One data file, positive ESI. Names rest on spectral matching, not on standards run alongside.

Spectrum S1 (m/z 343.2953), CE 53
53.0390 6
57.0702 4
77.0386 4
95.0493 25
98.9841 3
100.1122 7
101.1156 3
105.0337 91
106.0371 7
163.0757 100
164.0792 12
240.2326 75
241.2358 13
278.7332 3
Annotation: Composition C19H39N2O3+; not identified further. Likely class: Carboxylic acids and derivatives. RT = 27.4 min.
Fragment ions: 240.2326: C15H30NO+; 163.0757: C10H11O2+; 105.0337: C7H5O+; 100.1122: C6H14N+; 95.0493: C6H7O+; 77.0386: C6H5+; 57.0702: C4H9+; 53.0390: C4H5+

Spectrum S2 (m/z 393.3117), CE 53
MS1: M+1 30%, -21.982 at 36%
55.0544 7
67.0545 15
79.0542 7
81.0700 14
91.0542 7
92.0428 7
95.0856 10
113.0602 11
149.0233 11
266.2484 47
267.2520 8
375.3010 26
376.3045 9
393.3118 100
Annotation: Composition C23H41N2O3+; not identified further. RT = 27.4 min.
Fragment ions: 393.3118: C23H41N2O3+ (precursor); 375.3010: C23H39N2O2+ loss of H2O; 266.2484: C17H32NO+; 149.0233: C8H5O3+; 113.0602: C6H9O2+; 95.0856: C7H11+; 91.0542: C7H7+; 81.0700: C6H9+; 79.0542: C6H7+; 67.0545: C5H7+; 55.0544: C4H7+

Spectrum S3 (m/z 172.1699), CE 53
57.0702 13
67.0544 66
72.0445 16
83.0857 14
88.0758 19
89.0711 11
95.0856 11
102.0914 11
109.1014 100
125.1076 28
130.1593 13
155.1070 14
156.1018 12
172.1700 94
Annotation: Composition C10H22NO+; not identified further. RT = 27.4 min.
Fragment ions: 172.1700: C10H22NO+ (precursor); 130.1593: C8H20N+ loss of C2H2O; 109.1014: C8H13+ loss of C2H9NO; 102.0914: C5H12NO+ loss of C5H10; 95.0856: C7H11+ loss of C3H11NO; 88.0758: C4H10NO+ loss of C6H12; 83.0857: C6H11+ loss of C4H11NO; 72.0445: C3H6NO+; 67.0544: C5H7+; 57.0702: C4H9+

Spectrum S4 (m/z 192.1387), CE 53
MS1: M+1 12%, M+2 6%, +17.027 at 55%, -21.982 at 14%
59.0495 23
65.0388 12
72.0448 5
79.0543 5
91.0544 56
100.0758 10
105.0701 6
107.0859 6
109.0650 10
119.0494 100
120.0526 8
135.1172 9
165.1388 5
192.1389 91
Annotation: Level 3: C12H17NO | [M+H]+ | DEET or isomer | CCN(CC)C(=O)c1cccc(C)c1. RT = 27.4 min.
Fragment ions: 192.1389: C12H18NO+ (precursor); 119.0494: C8H7O+ loss of C4H11N; 109.0650: C7H9O+ loss of C5H9N; 100.0758: C5H10NO+ loss of C7H8; 91.0544: C7H7+; 72.0448: C3H6NO+; 65.0388: C5H5+

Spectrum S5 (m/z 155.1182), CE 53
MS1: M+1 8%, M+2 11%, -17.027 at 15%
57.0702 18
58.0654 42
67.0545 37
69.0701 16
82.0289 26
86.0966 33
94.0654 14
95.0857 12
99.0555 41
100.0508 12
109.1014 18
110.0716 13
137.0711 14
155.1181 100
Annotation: Composition C8H15N2O+; not identified further. RT = 27.4 min.
Fragment ions: 155.1181: C8H15N2O+ (precursor); 99.0555: C4H7N2O+ loss of C4H8; 95.0857: C7H11+ loss of CH4N2O; 94.0654: C6H8N+ loss of C2H7NO; 86.0966: C5H12N+ loss of C3H3NO; 82.0289: C4H4NO+ loss of C4H11N; 69.0701: C5H9+ loss of C3H6N2O; 67.0545: C5H7+ loss of C3H8N2O; 58.0654: C3H8N+ loss of C5H7NO; 57.0702: C4H9+ loss of C4H6N2O

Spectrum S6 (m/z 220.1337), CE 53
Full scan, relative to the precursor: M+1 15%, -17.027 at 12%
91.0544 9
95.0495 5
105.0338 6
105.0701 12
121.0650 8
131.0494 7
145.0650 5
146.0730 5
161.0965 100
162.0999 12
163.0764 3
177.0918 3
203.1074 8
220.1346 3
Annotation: Composition C13H18NO2+; not identified further. RT = 27.4 min.
Fragment ions: 220.1346: C13H18NO2+ (precursor); 203.1074: C13H15O2+ loss of NH3; 161.0965: C11H13O+ loss of C2H5NO; 145.0650: C10H9O+ loss of C3H9NO; 131.0494: C9H7O+ loss of C4H11NO; 121.0650: C8H9O+ loss of C5H9NO; 105.0701: C8H9+; 105.0338: C7H5O+; 95.0495: C6H7O+; 91.0544: C7H7+

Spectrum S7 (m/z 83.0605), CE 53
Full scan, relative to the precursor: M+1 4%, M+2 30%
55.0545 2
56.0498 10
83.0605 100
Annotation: C4H7N2+; most likely C4H6N2 as [M+H]+. No structure assigned. RT = 27.5 min.
Fragment ions: 83.0605: C4H7N2+ (precursor); 56.0498: C3H6N+ loss of HCN
Candidates for C4H6N2 [M+H]+, with the chance of each: Fomepizole, Cc1cn[nH]c1: 0.33; 4-methylimidazole, Cc1cnc[nH]1: 0.06; N-methylpyrazole, Cn1cccn1: 0.03; something else: 0.58

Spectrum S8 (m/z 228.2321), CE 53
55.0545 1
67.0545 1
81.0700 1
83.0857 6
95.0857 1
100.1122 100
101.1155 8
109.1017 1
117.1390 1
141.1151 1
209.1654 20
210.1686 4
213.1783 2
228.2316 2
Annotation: Composition C14H30NO+; not identified further. RT = 27.5 min.
Fragment ions: 228.2316: C14H30NO+ (precursor); 100.1122: C6H14N+; 83.0857: C6H11+

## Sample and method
Species named by the depositors: Mus musculus
Acquired on: Thermo Q Exactive Orbitrap
Study design: Germ-free NOD mice were colonized with stool microbiota from human trial participants who did or did not respond to short-chain fatty acid biotherapy. Stool metabolomes of the pups were compared between mice receiving responder and non-responder microbiota.
This injection: material: Feces; chromatography: HILIC; Merck SeQuant ZIC-pHILIC (150 x 2.1mm,5um)
Project: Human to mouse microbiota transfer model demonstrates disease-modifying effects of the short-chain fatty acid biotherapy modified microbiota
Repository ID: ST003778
